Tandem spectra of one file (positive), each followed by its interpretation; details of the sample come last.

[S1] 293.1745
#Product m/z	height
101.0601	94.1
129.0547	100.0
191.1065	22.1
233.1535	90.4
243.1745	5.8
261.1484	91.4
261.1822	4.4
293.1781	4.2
Ion C17H25O4+, likely [M+H]+ of C17H24O4; structure open. Estimated probability 1.00. It comes off at 10.6 min.
Assigned peaks: 293.1781: C17H25O4+ (precursor); 261.1484: C16H21O3+ (CH4O lost); 233.1535: C15H21O2+ (C2H4O2 lost); 191.1065: C12H15O2+; 129.0547: C6H9O3+; 101.0601: C5H9O2+
Chance of each structure for C17H24O4 [M+H]+: COC(=O)CCCC(=O)c1cc(C(C)C)c(OC)cc1C (0.11); methyl 5-(4-ethoxy-2,3,6-trimethylphenyl)-5-oxopentanoate, CCOc1cc(C)c(C(=O)CCCC(=O)OC)c(C)c1C (0.06); not listed (0.83)

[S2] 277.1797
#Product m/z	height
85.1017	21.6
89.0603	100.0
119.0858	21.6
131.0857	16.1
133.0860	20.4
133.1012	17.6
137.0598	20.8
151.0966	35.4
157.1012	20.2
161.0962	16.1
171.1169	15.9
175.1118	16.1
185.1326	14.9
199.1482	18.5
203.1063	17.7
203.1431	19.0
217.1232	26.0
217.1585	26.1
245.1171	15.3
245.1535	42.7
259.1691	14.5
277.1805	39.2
Composition C17H25O3+; not identified further. Estimated probability 1.00. It comes off at 10.0 min.
Assigned peaks: 277.1805: C17H25O3+ (precursor); 259.1691: C17H23O2+ (H2O lost); 245.1535: C16H21O2+ (CH4O lost); 217.1585: C15H21O+ (C2H4O2 lost); 217.1232: C14H17O2+ (C3H8O lost); 203.1431: C14H19O+ (C3H6O2 lost); 203.1063: C13H15O2+ (C4H10O lost); 199.1482: C15H19+ (C2H6O3 lost); 185.1326: C14H17+ (C3H8O3 lost); 175.1118: C12H15O+; 171.1169: C13H15+; 161.0962: C11H13O+; 137.0598: C8H9O2+; 133.1012: C10H13+; 131.0857: C10H11+; 119.0858: C9H11+; 85.1017: C6H13+

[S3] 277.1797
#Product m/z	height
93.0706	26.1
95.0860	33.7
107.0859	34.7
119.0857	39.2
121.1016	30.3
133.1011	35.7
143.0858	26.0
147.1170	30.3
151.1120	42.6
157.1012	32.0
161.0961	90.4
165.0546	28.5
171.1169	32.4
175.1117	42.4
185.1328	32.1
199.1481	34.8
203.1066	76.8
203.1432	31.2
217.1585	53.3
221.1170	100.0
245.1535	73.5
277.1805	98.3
Composition C17H25O3+; not identified further. Estimated probability 1.00. It comes off at 10.4 min.
Assigned peaks: 277.1805: C17H25O3+ (precursor); 245.1535: C16H21O2+ (CH4O lost); 221.1170: C13H17O3+ (C4H8 lost); 217.1585: C15H21O+ (C2H4O2 lost); 203.1432: C14H19O+ (C3H6O2 lost); 203.1066: C13H15O2+ (C4H10O lost); 199.1481: C15H19+ (C2H6O3 lost); 185.1328: C14H17+ (C3H8O3 lost); 175.1117: C12H15O+; 171.1169: C13H15+; 165.0546: C9H9O3+; 161.0961: C11H13O+; 151.1120: C10H15O+; 147.1170: C11H15+; 143.0858: C11H11+; 133.1011: C10H13+; 121.1016: C9H13+; 119.0857: C9H11+; 107.0859: C8H11+; 95.0860: C7H11+; 93.0706: C7H9+

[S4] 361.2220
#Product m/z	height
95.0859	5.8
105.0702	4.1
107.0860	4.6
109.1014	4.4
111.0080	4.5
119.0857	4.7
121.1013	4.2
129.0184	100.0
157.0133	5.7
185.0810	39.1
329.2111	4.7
Tributyl citrate, CCCCOC(=O)CC(O)(CC(=O)OCCCC)C(=O)OCCCC or a close isomer (C18H32O7, [M+H]+). Estimated probability 0.95. It comes off at 10.5 min.
Assigned peaks: 185.0810: C9H13O4+; 157.0133: C6H5O5+; 129.0184: C5H5O4+; 121.1013: C9H13+; 119.0857: C9H11+; 111.0080: C5H3O3+; 109.1014: C8H13+; 107.0860: C8H11+; 105.0702: C8H9+; 95.0859: C7H11+
Chance of each structure for C18H32O7 [M+H]+: Tributyl citrate, CCCCOC(=O)CC(O)(CC(=O)OCCCC)C(=O)OCCCC (0.28); tris(2-methylpropyl) 2-hydroxypropane-1,2,3-tricarboxylate, CC(C)COC(=O)CC(O)(CC(=O)OCC(C)C)C(=O)OCC(C)C (0.04); not listed (0.68)

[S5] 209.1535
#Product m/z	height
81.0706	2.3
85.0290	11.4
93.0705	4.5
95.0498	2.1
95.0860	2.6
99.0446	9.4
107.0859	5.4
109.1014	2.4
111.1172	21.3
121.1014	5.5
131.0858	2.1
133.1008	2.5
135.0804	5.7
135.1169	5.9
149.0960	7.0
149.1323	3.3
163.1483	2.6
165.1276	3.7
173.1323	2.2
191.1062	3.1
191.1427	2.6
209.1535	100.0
Ion C13H21O2+, likely [M+H]+ of C13H20O2; structure open. Estimated probability 0.75. It comes off at 9.9 min.
Assigned peaks: 209.1535: C13H21O2+ (precursor); 191.1427: C13H19O+ (H2O lost); 173.1323: C13H17+ (2 H2O lost); 165.1276: C11H17O+ (C2H4O lost); 163.1483: C12H19+ (CH2O2 lost); 149.1323: C11H17+ (C2H4O2 lost); 149.0960: C10H13O+ (C3H8O lost); 135.1169: C10H15+ (C3H6O2 lost); 135.0804: C9H11O+ (C4H10O lost); 133.1008: C10H13+ (C3H8O2 lost); 131.0858: C10H11+ (C3H10O2 lost); 121.1014: C9H13+ (C4H8O2 lost); 111.1172: C8H15+ (C5H6O2 lost); 109.1014: C8H13+; 107.0859: C8H11+; 99.0446: C5H7O2+; 95.0860: C7H11+; 95.0498: C6H7O+; 93.0705: C7H9+; 85.0290: C4H5O2+; 81.0706: C6H9+

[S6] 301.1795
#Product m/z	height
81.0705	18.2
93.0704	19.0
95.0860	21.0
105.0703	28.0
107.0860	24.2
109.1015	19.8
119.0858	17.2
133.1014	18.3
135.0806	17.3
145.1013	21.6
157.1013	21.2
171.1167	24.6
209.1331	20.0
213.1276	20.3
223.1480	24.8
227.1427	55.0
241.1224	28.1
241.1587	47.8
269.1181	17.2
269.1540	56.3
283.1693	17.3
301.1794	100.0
Composition C19H25O3+; not identified further. Estimated probability 1.00. It comes off at 10.3 min.
Assigned peaks: 301.1794: C19H25O3+ (precursor); 283.1693: C19H23O2+ (H2O lost); 269.1540: C18H21O2+ (CH4O lost); 241.1587: C17H21O+ (C2H4O2 lost); 241.1224: C16H17O2+ (C3H8O lost); 223.1480: C17H19+ (C2H6O3 lost); 213.1276: C15H17O+ (C4H8O2 lost); 209.1331: C16H17+ (C3H8O3 lost); 171.1167: C13H15+; 135.0806: C9H11O+; 133.1014: C10H13+; 119.0858: C9H11+; 109.1015: C8H13+; 107.0860: C8H11+; 105.0703: C8H9+; 95.0860: C7H11+; 93.0704: C7H9+; 81.0705: C6H9+

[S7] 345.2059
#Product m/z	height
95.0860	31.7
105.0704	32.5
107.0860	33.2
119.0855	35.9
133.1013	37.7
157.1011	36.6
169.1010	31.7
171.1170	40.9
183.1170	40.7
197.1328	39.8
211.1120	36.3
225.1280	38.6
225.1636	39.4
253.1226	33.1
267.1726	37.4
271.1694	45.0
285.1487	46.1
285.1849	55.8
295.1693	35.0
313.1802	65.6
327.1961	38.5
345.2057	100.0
Composition C21H29O4+; not identified further. Estimated probability 1.00. It comes off at 10.2 min.
Assigned peaks: 345.2057: C21H29O4+ (precursor); 327.1961: C21H27O3+ (H2O lost); 313.1802: C20H25O3+ (CH4O lost); 295.1693: C20H23O2+ (CH6O2 lost); 285.1849: C19H25O2+ (C2H4O2 lost); 285.1487: C18H21O3+ (C3H8O lost); 271.1694: C18H23O2+ (C3H6O2 lost); 225.1636: C17H21+; 225.1280: C16H17O+; 211.1120: C15H15O+; 197.1328: C15H17+; 183.1170: C14H15+; 171.1170: C13H15+; 169.1010: C13H13+; 133.1013: C10H13+; 119.0855: C9H11+; 107.0860: C8H11+; 105.0704: C8H9+; 95.0860: C7H11+

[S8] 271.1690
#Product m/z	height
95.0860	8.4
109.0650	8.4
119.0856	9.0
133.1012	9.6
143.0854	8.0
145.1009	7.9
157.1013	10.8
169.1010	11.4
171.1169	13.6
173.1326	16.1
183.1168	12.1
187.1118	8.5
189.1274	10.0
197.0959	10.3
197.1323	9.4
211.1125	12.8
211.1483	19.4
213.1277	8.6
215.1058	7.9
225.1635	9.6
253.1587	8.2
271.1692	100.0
Composition C18H23O2+; not identified further. Estimated probability 1.00. It comes off at 10.4 min.
Assigned peaks: 271.1692: C18H23O2+ (precursor); 253.1587: C18H21O+ (H2O lost); 225.1635: C17H21+ (CH2O2 lost); 213.1277: C15H17O+ (C3H6O lost); 211.1483: C16H19+ (C2H4O2 lost); 211.1125: C15H15O+ (C3H8O lost); 197.1323: C15H17+ (C3H6O2 lost); 197.0959: C14H13O+ (C4H10O lost); 189.1274: C13H17O+ (C5H6O lost); 187.1118: C13H15O+ (C5H8O lost); 183.1168: C14H15+ (C4H8O2 lost); 173.1326: C13H17+ (C5H6O2 lost); 171.1169: C13H15+; 169.1010: C13H13+; 143.0854: C11H11+; 133.1012: C10H13+; 119.0856: C9H11+; 109.0650: C7H9O+; 95.0860: C7H11+

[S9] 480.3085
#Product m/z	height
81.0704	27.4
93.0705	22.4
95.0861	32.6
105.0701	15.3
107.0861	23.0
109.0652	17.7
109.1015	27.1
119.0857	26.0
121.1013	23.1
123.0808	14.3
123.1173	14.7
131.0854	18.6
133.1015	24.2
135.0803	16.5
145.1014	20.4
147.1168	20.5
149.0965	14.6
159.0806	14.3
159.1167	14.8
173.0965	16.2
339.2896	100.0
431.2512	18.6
LPE 18:1, C23H46NO7P, [M+H]+; lysophosphatidylethanolamine by its class-specific fragments. It comes off at 10.3 min.
Assigned peaks: 339.2896: C21H39O3+; 159.1167: C12H15+; 159.0806: C11H11O+; 149.0965: C10H13O+; 147.1168: C11H15+; 135.0803: C9H11O+; 133.1015: C10H13+; 131.0854: C10H11+; 123.1173: C9H15+; 123.0808: C8H11O+; 121.1013: C9H13+; 119.0857: C9H11+; 109.1015: C8H13+; 109.0652: C7H9O+; 107.0861: C8H11+; 105.0701: C8H9+; 95.0861: C7H11+; 93.0705: C7H9+; 81.0704: C6H9+

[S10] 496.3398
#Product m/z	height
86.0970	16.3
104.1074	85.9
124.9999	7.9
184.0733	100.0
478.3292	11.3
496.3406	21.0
[M+H]+ of LPC 16:0, C24H50NO7P (rule-based lipid annotation). It comes off at 10.3 min.
Assigned peaks: 496.3406: C24H51NO7P+ (precursor); 478.3292: C24H49NO6P+ (H2O lost); 184.0733: C5H15NO4P+; 124.9999: C2H6O4P+; 104.1074: C5H14NO+; 86.0970: C5H12N+

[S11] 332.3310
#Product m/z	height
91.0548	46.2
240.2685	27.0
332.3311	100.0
Benzyl-dimethyl-tetradecylammonium, CCCCCCCCCCCCCC[N+](C)(C)Cc1ccccc1 or a close isomer (C23H42N, [M]+). Estimated probability 0.94. It comes off at 10.4 min.
Assigned peaks: 332.3311: C23H42N+ (precursor); 240.2685: C16H34N+ (C7H8 lost); 91.0548: C7H7+
Chance of each structure for C23H42N [M]+: Benzyl-dimethyl-tetradecylammonium, CCCCCCCCCCCCCC[N+](C)(C)Cc1ccccc1 (0.94); not listed (0.06)

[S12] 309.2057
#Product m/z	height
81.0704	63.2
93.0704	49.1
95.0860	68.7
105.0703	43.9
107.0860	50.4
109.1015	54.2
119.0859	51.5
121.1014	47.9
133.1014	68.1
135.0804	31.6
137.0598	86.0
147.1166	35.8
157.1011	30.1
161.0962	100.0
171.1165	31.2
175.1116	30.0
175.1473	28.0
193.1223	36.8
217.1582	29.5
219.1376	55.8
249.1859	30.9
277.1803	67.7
Composition C18H29O4+; not identified further. Estimated probability 1.00. It comes off at 10.6 min.
Assigned peaks: 277.1803: C17H25O3+ (CH4O lost); 249.1859: C16H25O2+ (C2H4O2 lost); 193.1223: C12H17O2+; 175.1116: C12H15O+; 161.0962: C11H13O+; 147.1166: C11H15+; 137.0598: C8H9O2+; 135.0804: C9H11O+; 133.1014: C10H13+; 121.1014: C9H13+; 119.0859: C9H11+; 109.1015: C8H13+; 107.0860: C8H11+; 105.0703: C8H9+; 95.0860: C7H11+; 93.0704: C7H9+; 81.0704: C6H9+

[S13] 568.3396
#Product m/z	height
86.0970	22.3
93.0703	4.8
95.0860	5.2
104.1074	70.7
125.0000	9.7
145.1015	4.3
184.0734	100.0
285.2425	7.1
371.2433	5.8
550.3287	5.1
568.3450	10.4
[M+H]+ of LPC 22:6, C30H50NO7P (rule-based lipid annotation). It comes off at 10.0 min.
Assigned peaks: 568.3450: C30H51NO7P+ (precursor); 285.2425: C17H33O3+; 184.0734: C5H15NO4P+; 125.0000: C2H6O4P+; 104.1074: C5H14NO+; 95.0860: C7H11+; 93.0703: C7H9+; 86.0970: C5H12N+

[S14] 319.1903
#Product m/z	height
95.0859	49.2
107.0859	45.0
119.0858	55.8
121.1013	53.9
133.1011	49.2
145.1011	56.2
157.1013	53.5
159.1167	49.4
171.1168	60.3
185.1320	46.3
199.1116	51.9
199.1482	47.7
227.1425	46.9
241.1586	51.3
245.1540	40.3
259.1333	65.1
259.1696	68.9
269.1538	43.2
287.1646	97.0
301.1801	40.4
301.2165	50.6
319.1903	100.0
Composition C19H27O4+; not identified further. Estimated probability 1.00. It comes off at 10.1 min.
Assigned peaks: 319.1903: C19H27O4+ (precursor); 301.1801: C19H25O3+ (H2O lost); 287.1646: C18H23O3+ (CH4O lost); 269.1538: C18H21O2+ (CH6O2 lost); 259.1696: C17H23O2+ (C2H4O2 lost); 259.1333: C16H19O3+ (C3H8O lost); 245.1540: C16H21O2+ (C3H6O2 lost); 241.1586: C17H21O+ (C2H6O3 lost); 199.1482: C15H19+; 199.1116: C14H15O+; 171.1168: C13H15+; 159.1167: C12H15+; 133.1011: C10H13+; 121.1013: C9H13+; 119.0858: C9H11+; 107.0859: C8H11+; 95.0859: C7H11+

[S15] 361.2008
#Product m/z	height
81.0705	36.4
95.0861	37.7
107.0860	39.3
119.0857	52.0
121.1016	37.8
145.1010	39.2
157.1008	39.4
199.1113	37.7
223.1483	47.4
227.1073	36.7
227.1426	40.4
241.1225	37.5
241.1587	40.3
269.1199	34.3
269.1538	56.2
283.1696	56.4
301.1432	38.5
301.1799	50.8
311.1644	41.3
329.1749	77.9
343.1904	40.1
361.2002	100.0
Composition C21H29O5+; not identified further. Estimated probability 1.00. It comes off at 9.9 min.
Assigned peaks: 361.2002: C21H29O5+ (precursor); 343.1904: C21H27O4+ (H2O lost); 329.1749: C20H25O4+ (CH4O lost); 311.1644: C20H23O3+ (CH6O2 lost); 301.1799: C19H25O3+ (C2H4O2 lost); 301.1432: C18H21O4+ (C3H8O lost); 283.1696: C19H23O2+ (C2H6O3 lost); 269.1538: C18H21O2+ (C3H8O3 lost); 241.1587: C17H21O+; 241.1225: C16H17O2+; 227.1073: C15H15O2+; 223.1483: C17H19+; 121.1016: C9H13+; 119.0857: C9H11+; 107.0860: C8H11+; 95.0861: C7H11+; 81.0705: C6H9+

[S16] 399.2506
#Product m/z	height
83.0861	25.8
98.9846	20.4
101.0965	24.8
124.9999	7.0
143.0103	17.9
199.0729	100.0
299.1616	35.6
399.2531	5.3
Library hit: Tri(butoxyethyl)phosphate; C18H39O7P; [M+H]+; C(COCCCC)OP(=O)(OCCOCCCC)OCCOCCCC. It comes off at 10.4 min.
Assigned peaks: 399.2531: C18H40O7P+ (precursor); 299.1616: C12H28O6P+; 199.0729: C6H16O5P+; 143.0103: C2H8O5P+; 124.9999: C2H6O4P+; 101.0965: C6H13O+; 98.9846: H4O4P+; 83.0861: C6H11+

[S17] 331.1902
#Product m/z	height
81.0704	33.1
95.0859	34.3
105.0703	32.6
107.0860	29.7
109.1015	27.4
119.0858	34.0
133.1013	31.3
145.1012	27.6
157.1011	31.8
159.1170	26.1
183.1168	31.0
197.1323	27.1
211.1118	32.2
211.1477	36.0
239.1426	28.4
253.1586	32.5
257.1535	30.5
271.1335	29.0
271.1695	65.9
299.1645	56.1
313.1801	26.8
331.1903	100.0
Composition C20H27O4+; not identified further. Estimated probability 1.00. It comes off at 10.1 min.
Assigned peaks: 331.1903: C20H27O4+ (precursor); 313.1801: C20H25O3+ (H2O lost); 299.1645: C19H23O3+ (CH4O lost); 271.1695: C18H23O2+ (C2H4O2 lost); 271.1335: C17H19O3+ (C3H8O lost); 257.1535: C17H21O2+ (C3H6O2 lost); 253.1586: C18H21O+ (C2H6O3 lost); 211.1118: C15H15O+; 197.1323: C15H17+; 183.1168: C14H15+; 159.1170: C12H15+; 133.1013: C10H13+; 119.0858: C9H11+; 109.1015: C8H13+; 107.0860: C8H11+; 105.0703: C8H9+; 95.0859: C7H11+; 81.0704: C6H9+

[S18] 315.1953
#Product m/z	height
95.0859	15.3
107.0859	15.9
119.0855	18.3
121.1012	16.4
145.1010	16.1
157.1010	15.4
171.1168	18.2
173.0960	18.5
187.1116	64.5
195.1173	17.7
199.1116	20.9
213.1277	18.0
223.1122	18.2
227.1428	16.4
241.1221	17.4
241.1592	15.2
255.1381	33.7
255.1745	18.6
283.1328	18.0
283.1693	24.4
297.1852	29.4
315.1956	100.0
Composition C20H27O3+; not identified further. Estimated probability 1.00. It comes off at 10.1 min.
Assigned peaks: 315.1956: C20H27O3+ (precursor); 297.1852: C20H25O2+ (H2O lost); 283.1693: C19H23O2+ (CH4O lost); 255.1745: C18H23O+ (C2H4O2 lost); 255.1381: C17H19O2+ (C3H8O lost); 241.1592: C17H21O+ (C3H6O2 lost); 241.1221: C16H17O2+ (C4H10O lost); 227.1428: C16H19O+ (C4H8O2 lost); 213.1277: C15H17O+; 199.1116: C14H15O+; 195.1173: C15H15+; 187.1116: C13H15O+; 171.1168: C13H15+; 121.1012: C9H13+; 119.0855: C9H11+; 107.0859: C8H11+; 95.0859: C7H11+

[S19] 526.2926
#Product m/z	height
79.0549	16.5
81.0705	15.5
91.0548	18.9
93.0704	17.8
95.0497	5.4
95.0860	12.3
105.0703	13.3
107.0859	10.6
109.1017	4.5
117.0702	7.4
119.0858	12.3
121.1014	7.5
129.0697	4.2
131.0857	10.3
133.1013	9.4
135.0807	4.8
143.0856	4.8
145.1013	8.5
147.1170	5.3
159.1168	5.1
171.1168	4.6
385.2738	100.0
Level 3: LPE 22:6 | C27H44NO7P | [M+H]+. It comes off at 9.9 min.
Assigned peaks: 385.2738: C25H37O3+; 171.1168: C13H15+; 159.1168: C12H15+; 147.1170: C11H15+; 143.0856: C11H11+; 135.0807: C9H11O+; 133.1013: C10H13+; 131.0857: C10H11+; 129.0697: C10H9+; 121.1014: C9H13+; 119.0858: C9H11+; 117.0702: C9H9+; 109.1017: C8H13+; 107.0859: C8H11+; 105.0703: C8H9+; 95.0860: C7H11+; 95.0497: C6H7O+; 93.0704: C7H9+; 91.0548: C7H7+; 81.0705: C6H9+; 79.0549: C6H7+

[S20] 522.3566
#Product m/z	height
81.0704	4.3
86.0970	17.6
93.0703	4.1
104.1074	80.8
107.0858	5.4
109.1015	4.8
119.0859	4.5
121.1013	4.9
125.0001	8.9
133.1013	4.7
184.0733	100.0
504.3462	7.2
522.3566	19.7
Lipid: LPC 18:1 (C26H52NO7P, [M+H]+). It comes off at 10.4 min.
Assigned peaks: 522.3566: C26H53NO7P+ (precursor); 504.3462: C26H51NO6P+ (H2O lost); 184.0733: C5H15NO4P+; 133.1013: C10H13+; 125.0001: C2H6O4P+; 121.1013: C9H13+; 119.0859: C9H11+; 109.1015: C8H13+; 107.0858: C8H11+; 104.1074: C5H14NO+; 93.0703: C7H9+; 86.0970: C5H12N+; 81.0704: C6H9+

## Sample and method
Source given for the study: environmental samples
MS platform: Q Exactive
Preparation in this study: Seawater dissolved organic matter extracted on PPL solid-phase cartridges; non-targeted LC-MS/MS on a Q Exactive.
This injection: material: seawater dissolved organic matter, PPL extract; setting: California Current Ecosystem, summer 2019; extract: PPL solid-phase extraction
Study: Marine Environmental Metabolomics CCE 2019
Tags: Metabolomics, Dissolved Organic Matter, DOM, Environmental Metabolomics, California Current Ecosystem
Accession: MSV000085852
